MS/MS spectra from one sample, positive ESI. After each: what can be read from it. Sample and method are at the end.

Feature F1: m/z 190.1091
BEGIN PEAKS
{80.0502, 0.120} "C5H6N+ loss of C4H6N4"
{81.0456, 0.051} "C4H5N2+ loss of C5H7N3"
{106.9051, 0.085}
{107.0609, 0.075} "C6H7N2+ loss of C3H5N3"
{108.0563, 0.165} "C5H6N3+ loss of C4H6N2"
{110.0717, 0.071} "C5H8N3+ loss of C4H4N2"
{122.0716, 0.136} "C6H8N3+ loss of C3H4N2"
{124.0873, 0.100} "C6H10N3+ loss of C3H2N2"
{148.0869, 0.122} "C8H10N3+ loss of CH2N2"
{148.9964, 0.055}
{149.0824, 1.000} "C7H9N4+ loss of C2H3N"
{150.0902, 0.117} "C7H10N4+•"
{163.0979, 0.121} "C8H11N4+ loss of HCN"
{167.0067, 0.121}
{173.0824, 0.183} "C9H9N4+ loss of NH3"
{190.1092, 0.480} "precursor"
END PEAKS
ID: Ion formula C9H12N5+; adduct and structure open. RT 700 s.

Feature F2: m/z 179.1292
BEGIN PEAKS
{81.0455, 0.077} "C4H5N2+ loss of C5H10N2"
{83.0611, 0.071} "C4H7N2+ loss of C5H8N2"
{95.0610, 0.329} "C5H7N2+ loss of C4H8N2"
{96.0561, 0.059} "C4H6N3+ loss of C5H9N"
{97.0405, 0.053}
{97.0767, 0.145} "C5H9N2+ loss of C4H6N2"
{109.0765, 0.061} "C6H9N2+ loss of C3H6N2"
{110.0718, 0.088} "C5H8N3+ loss of C4H7N"
{111.0922, 0.081} "C6H11N2+ loss of C3H4N2"
{112.0874, 0.051} "C5H10N3+ loss of C4H5N"
{120.0562, 0.066} "C6H6N3+ loss of C3H9N"
{121.0765, 0.104} "C7H9N2+ loss of C2H6N2"
{122.0719, 0.046} "C6H8N3+ loss of C3H7N"
{124.0872, 0.057} "C6H10N3+ loss of C3H5N"
{136.0873, 0.175} "C7H10N3+ loss of C2H5N"
{137.0825, 1.000} "C6H9N4+ loss of C3H6"
{137.1062, 0.076}
{138.0668, 0.103}
{138.1028, 0.316} "C7H12N3+ loss of C2H3N"
{139.1106, 0.045}
{152.1189, 0.048} "C8H14N3+ loss of HCN"
{161.0824, 0.042}
{162.1029, 0.206} "C9H12N3+ loss of NH3"
{179.1295, 0.602} "precursor"
END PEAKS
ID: Ion formula C9H15N4+; adduct and structure open. RT 700 s.

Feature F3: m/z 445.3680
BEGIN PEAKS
{81.0707, 0.307} "C6H9+"
{83.0863, 0.335} "C6H11+"
{85.1019, 0.140} "C6H13+"
{93.0706, 0.172} "C7H9+"
{95.0862, 0.339} "C7H11+"
{97.1018, 0.298} "C7H13+"
{107.0861, 0.150} "C8H11+"
{109.1017, 0.193} "C8H13+"
{111.0809, 0.083} "C7H11O+"
{111.1173, 0.196} "C8H15+"
{121.1016, 0.139} "C9H13+"
{123.0808, 0.075} "C8H11O+"
{123.1173, 0.112} "C9H15+"
{135.1170, 0.126} "C10H15+"
{137.0601, 0.068} "C8H9O2+"
{139.0756, 0.816} "C8H11O2+"
{149.1328, 0.155} "C11H17+"
{151.0757, 0.136} "C9H11O2+"
{163.1484, 0.183} "C12H19+"
{165.0551, 0.157} "C9H9O3+"
{165.0913, 0.276} "C10H13O2+"
{179.0706, 1.000} "C10H11O3+"
{193.0863, 0.122} "C11H13O3+"
{203.1072, 0.070} "C13H15O2+"
{289.2892, 0.090} "C21H37+ loss of C8H12O3"
{307.3000, 0.168} "C21H39O+ loss of C8H10O2"
{417.3730, 0.115} "C28H49O2+ loss of CO"
{445.3677, 0.373} "precursor"
END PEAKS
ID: Ion formula C29H49O3+; adduct and structure open. RT 702 s.

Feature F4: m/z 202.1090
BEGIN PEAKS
{79.0299, 0.063} "C4H3N2+ loss of C6H9N3"
{93.0454, 0.075} "C5H5N2+ loss of C5H7N3"
{120.0561, 0.254} "C6H6N3+ loss of C4H6N2"
{121.0639, 0.070}
{134.0715, 0.107} "C7H8N3+ loss of C3H4N2"
{161.0824, 1.000} "C8H9N4+ loss of C2H3N"
{162.0902, 0.091}
{175.0982, 0.095} "C9H11N4+ loss of HCN"
{179.0931, 0.145}
{202.1091, 0.573} "precursor"
END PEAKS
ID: Ion formula C10H12N5+; adduct and structure open. RT 703 s.

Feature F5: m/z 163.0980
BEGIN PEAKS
{81.0454, 0.234} "C4H5N2+ loss of C4H6N2"
{82.0533, 0.175}
{95.0610, 0.122} "C5H7N2+ loss of C3H4N2"
{97.0766, 0.099} "C5H9N2+ loss of C3H2N2"
{121.0764, 0.050} "C7H9N2+ loss of CH2N2"
{122.0717, 0.752} "C6H8N3+ loss of C2H3N"
{123.0795, 0.196} "C6H9N3+•"
{136.0872, 0.361} "C7H10N3+ loss of HCN"
{140.0821, 0.064}
{146.0715, 0.049} "C8H8N3+ loss of NH3"
{163.0980, 1.000} "precursor"
END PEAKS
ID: Ion formula C8H11N4+; adduct and structure open. RT 705 s.

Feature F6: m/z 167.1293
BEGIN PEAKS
{109.0765, 0.107} "C6H9N2+ loss of C2H6N2"
{124.0873, 0.053} "C6H10N3+ loss of C2H5N"
{125.0826, 1.000} "C5H9N4+ loss of C3H6"
{126.1029, 0.053} "C6H12N3+ loss of C2H3N"
{150.1028, 0.154} "C8H12N3+ loss of NH3"
{167.1294, 0.165} "precursor"
END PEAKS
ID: Likely formula C8H14N4 ([M+H]+, ion C8H15N4+). RT 706 s.

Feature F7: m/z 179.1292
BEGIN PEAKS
{81.0454, 0.077} "C4H5N2+ loss of C5H10N2"
{82.0660, 0.042} "C5H8N+ loss of C4H7N3"
{83.0611, 0.069} "C4H7N2+ loss of C5H8N2"
{95.0610, 0.312} "C5H7N2+ loss of C4H8N2"
{96.0565, 0.053} "C4H6N3+ loss of C5H9N"
{97.0767, 0.177} "C5H9N2+ loss of C4H6N2"
{109.0766, 0.057} "C6H9N2+ loss of C3H6N2"
{110.0718, 0.090} "C5H8N3+ loss of C4H7N"
{111.0921, 0.093} "C6H11N2+ loss of C3H4N2"
{120.0561, 0.072} "C6H6N3+ loss of C3H9N"
{121.0764, 0.127} "C7H9N2+ loss of C2H6N2"
{122.0716, 0.061} "C6H8N3+ loss of C3H7N"
{124.0874, 0.062} "C6H10N3+ loss of C3H5N"
{135.0919, 0.043} "C8H11N2+ loss of CH4N2"
{136.0873, 0.178} "C7H10N3+ loss of C2H5N"
{137.0824, 1.000} "C6H9N4+ loss of C3H6"
{137.1061, 0.086}
{138.0667, 0.105}
{138.1027, 0.338} "C7H12N3+ loss of C2H3N"
{139.1106, 0.054}
{161.0826, 0.064}
{162.1028, 0.239} "C9H12N3+ loss of NH3"
{179.1295, 0.629} "precursor"
END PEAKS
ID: Ion formula C9H15N4+; adduct and structure open. RT 706 s.

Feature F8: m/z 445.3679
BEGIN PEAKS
{81.0707, 0.503} "C6H9+"
{83.0862, 0.468} "C6H11+"
{85.1022, 0.194} "C6H13+"
{93.0708, 0.152} "C7H9+"
{95.0862, 0.453} "C7H11+"
{97.1019, 0.366} "C7H13+"
{107.0860, 0.203} "C8H11+"
{109.1017, 0.260} "C8H13+"
{111.0816, 0.135} "C7H11O+"
{111.1173, 0.253} "C8H15+"
{121.1021, 0.146} "C9H13+"
{123.1174, 0.184} "C9H15+"
{135.1174, 0.194} "C10H15+"
{137.0607, 0.131} "C8H9O2+"
{139.0757, 1.000} "C8H11O2+"
{149.0966, 0.094} "C10H13O+"
{149.1328, 0.187} "C11H17+"
{151.0761, 0.141} "C9H11O2+"
{163.1480, 0.157} "C12H19+"
{165.0549, 0.244} "C9H9O3+"
{165.0912, 0.518} "C10H13O2+"
{179.0710, 0.107} "C10H11O3+"
{193.0867, 0.171} "C11H13O3+"
{289.2907, 0.104} "C21H37+ loss of C8H12O3"
{307.2999, 0.251} "C21H39O+ loss of C8H10O2"
{417.3734, 0.209} "C28H49O2+ loss of CO"
{427.3580, 0.134} "C29H47O2+ loss of H2O"
{445.3658, 0.353} "precursor"
END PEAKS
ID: Ion formula C29H49O3+; adduct and structure open. RT 708 s.

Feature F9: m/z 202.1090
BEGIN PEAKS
{79.0298, 0.063} "C4H3N2+ loss of C6H9N3"
{93.0455, 0.083} "C5H5N2+ loss of C5H7N3"
{120.0561, 0.222} "C6H6N3+ loss of C4H6N2"
{121.0641, 0.074}
{134.0717, 0.098} "C7H8N3+ loss of C3H4N2"
{161.0825, 1.000} "C8H9N4+ loss of C2H3N"
{162.0903, 0.077}
{175.0982, 0.088} "C9H11N4+ loss of HCN"
{179.0932, 0.126}
{202.1092, 0.521} "precursor"
END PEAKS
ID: Ion formula C10H12N5+; adduct and structure open. RT 709 s.

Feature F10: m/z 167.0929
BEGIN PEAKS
{109.0766, 0.090} "C6H9N2+ loss of CH2N2O"
{124.0874, 0.041} "C6H10N3+ loss of HNCO"
{125.0826, 1.000} "C5H9N4+ loss of C2H2O"
{126.1030, 0.040}
{150.1029, 0.118}
{167.0928, 0.142} "precursor"
END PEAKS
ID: Likely formula C7H10N4O ([M+H]+, ion C7H11N4O+). Class: Organonitrogen compounds. RT 710 s.
Possible structures for C7H10N4O [M+H]+ (probability): CC(=O)Nc1nc(C)nc(C)n1 (in silico), p=0.06; CC(=O)Nc1nnc(C)c(C)n1 (in silico), p=0.05; N-[6-(methylamino)pyrimidin-4-yl]acetamide, CNc1cc(NC(C)=O)ncn1, p=0.04; not listed, p=0.85

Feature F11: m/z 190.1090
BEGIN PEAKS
{80.0502, 0.144} "C5H6N+ loss of C4H6N4"
{81.0456, 0.049} "C4H5N2+ loss of C5H7N3"
{95.0609, 0.046} "C5H7N2+ loss of C4H5N3"
{106.9051, 0.097}
{107.0610, 0.074} "C6H7N2+ loss of C3H5N3"
{108.0563, 0.177} "C5H6N3+ loss of C4H6N2"
{110.0718, 0.079} "C5H8N3+ loss of C4H4N2"
{111.0796, 0.040}
{122.0717, 0.142} "C6H8N3+ loss of C3H4N2"
{124.0874, 0.141} "C6H10N3+ loss of C3H2N2"
{148.0869, 0.129} "C8H10N3+ loss of CH2N2"
{148.9963, 0.045}
{149.0823, 1.000} "C7H9N4+ loss of C2H3N"
{150.0903, 0.154} "C7H10N4+•"
{163.0980, 0.123} "C8H11N4+ loss of HCN"
{167.0069, 0.126}
{173.0824, 0.159} "C9H9N4+ loss of NH3"
{190.1091, 0.518} "precursor"
END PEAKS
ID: Ion formula C9H12N5+; adduct and structure open. RT 710 s.

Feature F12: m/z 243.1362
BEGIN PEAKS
{120.0561, 0.040} "C6H6N3+ loss of C6H9N3"
{134.0714, 0.072} "C7H8N3+ loss of C5H7N3"
{161.0825, 0.723} "C8H9N4+ loss of C4H6N2"
{163.0985, 0.042} "C8H11N4+ loss of C4H4N2"
{175.0980, 0.056} "C9H11N4+ loss of C3H4N2"
{179.0930, 0.215}
{201.1134, 0.044} "C11H13N4+ loss of CH2N2"
{202.1090, 1.000} "C10H12N5+ loss of C2H3N"
{203.1171, 0.044}
{216.1234, 0.043}
{220.1197, 0.458}
{226.0813, 0.041}
{243.1369, 0.344} "precursor"
END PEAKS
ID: Ion formula C12H15N6+; adduct and structure open. This ion alone may not settle the call. RT 711 s.

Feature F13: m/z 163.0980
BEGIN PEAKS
{81.0455, 0.243} "C4H5N2+ loss of C4H6N2"
{82.0533, 0.166}
{95.0610, 0.114} "C5H7N2+ loss of C3H4N2"
{97.0767, 0.102} "C5H9N2+ loss of C3H2N2"
{121.0764, 0.054} "C7H9N2+ loss of CH2N2"
{122.0718, 0.762} "C6H8N3+ loss of C2H3N"
{123.0795, 0.201} "C6H9N3+•"
{136.0872, 0.379} "C7H10N3+ loss of HCN"
{140.0822, 0.060}
{146.0715, 0.041} "C8H8N3+ loss of NH3"
{163.0980, 1.000} "precursor"
END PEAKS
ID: Ion formula C8H11N4+; adduct and structure open. RT 712 s.

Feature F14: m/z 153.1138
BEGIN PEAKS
{85.0768, 0.144} "C4H9N2+ loss of C3H4N2"
{95.0610, 0.228} "C5H7N2+ loss of C2H6N2"
{109.0766, 0.066} "C6H9N2+ loss of CH4N2"
{110.0718, 0.264} "C5H8N3+ loss of C2H5N"
{111.0798, 0.257}
{111.0920, 0.229} "C6H11N2+ loss of CH2N2"
{112.0874, 1.000} "C5H10N3+ loss of C2H3N"
{136.0872, 0.374} "C7H10N3+ loss of NH3"
{153.1136, 0.653} "precursor"
END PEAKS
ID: Ion formula C7H13N4+; adduct and structure open. RT 713 s.

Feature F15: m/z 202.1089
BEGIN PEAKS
{79.0299, 0.059} "C4H3N2+ loss of C6H9N3"
{93.0454, 0.089} "C5H5N2+ loss of C5H7N3"
{120.0560, 0.251} "C6H6N3+ loss of C4H6N2"
{121.0639, 0.087}
{134.0715, 0.088} "C7H8N3+ loss of C3H4N2"
{161.0824, 1.000} "C8H9N4+ loss of C2H3N"
{162.0903, 0.097}
{175.0982, 0.095} "C9H11N4+ loss of HCN"
{179.0929, 0.132}
{202.1092, 0.556} "precursor"
END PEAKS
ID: Ion formula C10H12N5+; adduct and structure open. RT 714 s.

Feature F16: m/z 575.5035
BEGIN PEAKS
{79.0548, 0.228} "C6H7+"
{81.0706, 1.000} "C6H9+"
{83.0862, 0.159} "C6H11+"
{93.0705, 0.368} "C7H9+"
{95.0862, 0.755} "C7H11+"
{97.1018, 0.159} "C7H13+"
{107.0860, 0.277} "C8H11+"
{109.1016, 0.368} "C8H13+"
{111.0809, 0.132} "C7H11O+"
{119.0860, 0.163} "C9H11+"
{121.1018, 0.351} "C9H13+"
{123.1172, 0.272} "C9H15+"
{133.1017, 0.349} "C10H13+"
{135.1171, 0.428} "C10H15+"
{145.0287, 0.182} "C9H5O2+"
{147.1170, 0.273} "C11H15+"
{149.1327, 0.385} "C11H17+"
{159.1174, 0.275} "C12H15+"
{161.1327, 0.132} "C12H17+"
{177.0549, 0.612} "C10H9O3+"
{177.1278, 0.196} "C12H17O+"
{195.1383, 0.680} "C12H19O2+"
{213.1490, 0.146} "C12H21O3+"
{263.2379, 0.217} "C18H31O+"
{425.3772, 0.128}
{443.3866, 0.186}
{557.4952, 0.167} "C37H65O3+ loss of H2O"
{575.5066, 0.280} "precursor"
END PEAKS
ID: Ion formula probably C37H67O4+. RT 717 s.
Possible structures (probability): CCCCCCC(O)CC=CCCCCCCCC(=O)OC(CC=CCCCCCCCC(=O)OC)CCCCCC as [M+H-H2O]+, p=0.04; Montecristin, CCCCCCCCCCCCC=CCCC=CCCC(O)C(O)CCCCCCCCCCC1=CC(C)OC1=O as [M+H]+, p=0.04; bis[(E)-non-2-enyl] 10-hydroxynonadecanedioate, CCCCCCC=CCOC(=O)CCCCCCCCC(O)CCCCCCCCC(=O)OCC=CCCCCCC as [M+H-H2O]+, p=0.04; not listed, p=0.88

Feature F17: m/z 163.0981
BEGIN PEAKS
{81.0455, 0.242} "C4H5N2+ loss of C4H6N2"
{82.0533, 0.169}
{95.0610, 0.109} "C5H7N2+ loss of C3H4N2"
{97.0767, 0.116} "C5H9N2+ loss of C3H2N2"
{121.0764, 0.048} "C7H9N2+ loss of CH2N2"
{122.0717, 0.789} "C6H8N3+ loss of C2H3N"
{123.0795, 0.190} "C6H9N3+•"
{136.0872, 0.389} "C7H10N3+ loss of HCN"
{140.0821, 0.053}
{146.0714, 0.040} "C8H8N3+ loss of NH3"
{163.0980, 1.000} "precursor"
END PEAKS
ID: Ion formula C8H11N4+; adduct and structure open. RT 718 s.

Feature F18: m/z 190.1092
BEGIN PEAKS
{80.0502, 0.146} "C5H6N+ loss of C4H6N4"
{81.0454, 0.040} "C4H5N2+ loss of C5H7N3"
{106.9052, 0.082}
{107.0609, 0.068} "C6H7N2+ loss of C3H5N3"
{108.0564, 0.175} "C5H6N3+ loss of C4H6N2"
{110.0718, 0.075} "C5H8N3+ loss of C4H4N2"
{122.0717, 0.126} "C6H8N3+ loss of C3H4N2"
{124.0873, 0.093} "C6H10N3+ loss of C3H2N2"
{125.9803, 0.043}
{148.0870, 0.130} "C8H10N3+ loss of CH2N2"
{148.9964, 0.052}
{149.0824, 1.000} "C7H9N4+ loss of C2H3N"
{150.0903, 0.151} "C7H10N4+•"
{163.0981, 0.122} "C8H11N4+ loss of HCN"
{167.0069, 0.123}
{173.0824, 0.185} "C9H9N4+ loss of NH3"
{190.1098, 0.548} "precursor"
END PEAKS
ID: Ion formula C9H12N5+; adduct and structure open. RT 718 s.

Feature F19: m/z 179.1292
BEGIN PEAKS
{81.0455, 0.076} "C4H5N2+ loss of C5H10N2"
{83.0611, 0.047} "C4H7N2+ loss of C5H8N2"
{95.0610, 0.272} "C5H7N2+ loss of C4H8N2"
{96.0564, 0.045} "C4H6N3+ loss of C5H9N"
{97.0766, 0.145} "C5H9N2+ loss of C4H6N2"
{109.0766, 0.048} "C6H9N2+ loss of C3H6N2"
{110.0717, 0.082} "C5H8N3+ loss of C4H7N"
{111.0558, 0.043}
{111.0920, 0.070} "C6H11N2+ loss of C3H4N2"
{120.0559, 0.061} "C6H6N3+ loss of C3H9N"
{121.0765, 0.130} "C7H9N2+ loss of C2H6N2"
{122.0715, 0.051} "C6H8N3+ loss of C3H7N"
{124.0873, 0.056} "C6H10N3+ loss of C3H5N"
{136.0870, 0.158} "C7H10N3+ loss of C2H5N"
{137.0824, 1.000} "C6H9N4+ loss of C3H6"
{137.1064, 0.081}
{138.0666, 0.087}
{138.1027, 0.283} "C7H12N3+ loss of C2H3N"
{161.0821, 0.053}
{162.1026, 0.220} "C9H12N3+ loss of NH3"
{179.1296, 0.546} "precursor"
END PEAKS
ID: Ion formula C9H15N4+; adduct and structure open. RT 719 s.

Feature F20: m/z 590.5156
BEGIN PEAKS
{81.0706, 1.000} "C6H9+"
{83.0863, 0.156} "C6H11+"
{93.0705, 0.168} "C7H9+"
{95.0862, 0.938} "C7H11+"
{97.1018, 0.119} "C7H13+"
{107.0860, 0.195} "C8H11+"
{109.1017, 0.483} "C8H13+"
{119.0863, 0.096} "C9H11+"
{121.1017, 0.149} "C9H13+"
{123.1172, 0.356} "C9H15+"
{131.0860, 0.108} "C10H11+"
{133.1013, 0.126} "C10H13+"
{135.1172, 0.173} "C10H15+"
{137.1330, 0.261} "C10H17+"
{145.1014, 0.094} "C11H13+"
{149.1328, 0.127} "C11H17+"
{151.1483, 0.128} "C11H19+"
{161.1330, 0.107} "C12H17+"
{163.1485, 0.135} "C12H19+"
{173.1333, 0.179} "C13H17+"
{187.1492, 0.181} "C14H19+"
{243.2111, 0.185} "C18H27+"
{261.2215, 0.108} "C18H29O+"
{279.2330, 0.423} "C18H31O2+"
{293.2479, 0.244} "C19H33O2+"
{523.4505, 0.145} "C36H59O2+ loss of CH9NO2"
{555.4797, 0.117} "C37H63O3+ loss of H2O + NH3"
{573.4861, 0.250}
END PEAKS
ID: Likely formula C37H64O4 ([M+NH4]+, ion C37H68NO4+). Class: Fatty Acyls. RT 721 s.
Possible structures for C37H64O4 [M+NH4]+ (probability): octadeca-9,12-dienoyloxymethyl octadeca-9,12-dienoate, CCCCCC=CCC=CCCCCCCCC(=O)OCOC(=O)CCCCCCCC=CCC=CCCCCC, p=0.06; CCCCCC=CCC=CCCCCCCCC(=O)OC(C=CCC=CCCCCCC)CCCCCCC(=O)O, p=0.04; not listed, p=0.90

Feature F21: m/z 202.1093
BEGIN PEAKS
{79.0299, 0.073} "C4H3N2+ loss of C6H9N3"
{93.0454, 0.086} "C5H5N2+ loss of C5H7N3"
{120.0561, 0.224} "C6H6N3+ loss of C4H6N2"
{121.0640, 0.064}
{134.0715, 0.115} "C7H8N3+ loss of C3H4N2"
{161.0825, 1.000} "C8H9N4+ loss of C2H3N"
{162.0902, 0.091}
{175.0981, 0.086} "C9H11N4+ loss of HCN"
{179.0931, 0.131}
{202.1093, 0.533} "precursor"
END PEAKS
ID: Ion formula C10H12N5+; adduct and structure open. RT 723 s.

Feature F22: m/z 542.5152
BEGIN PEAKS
{81.0707, 0.104} "C6H9+"
{83.0862, 0.067} "C6H11+"
{95.0863, 0.121} "C7H11+"
{97.1018, 0.064} "C7H13+"
{109.1019, 0.074} "C8H13+"
{240.2691, 0.062} "C16H34N+"
{252.2691, 0.208} "C17H34N+"
{254.2484, 0.070} "C16H32NO+"
{256.2639, 0.055} "C16H34NO+"
{270.2794, 0.329} "C17H36NO+"
{312.2917, 0.051} "C19H38NO2+"
{506.4944, 0.225} "C33H64NO2+ loss of 2 H2O"
{524.5048, 1.000} "C33H66NO3+ loss of H2O"
{542.5165, 0.088} "precursor"
END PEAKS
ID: Likely formula C33H67NO4 ([M+H]+, ion C33H68NO4+). Class: Sphingolipids. RT 723 s.

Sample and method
Sample origin: Mus musculus
Mass spectrometer: Q Exactive
Method: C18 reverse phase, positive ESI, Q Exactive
Material: feces
Health: healthy
Extract: methanol-water (4:1)
Treatment: iron-deficient diet
Time: day 96
Title: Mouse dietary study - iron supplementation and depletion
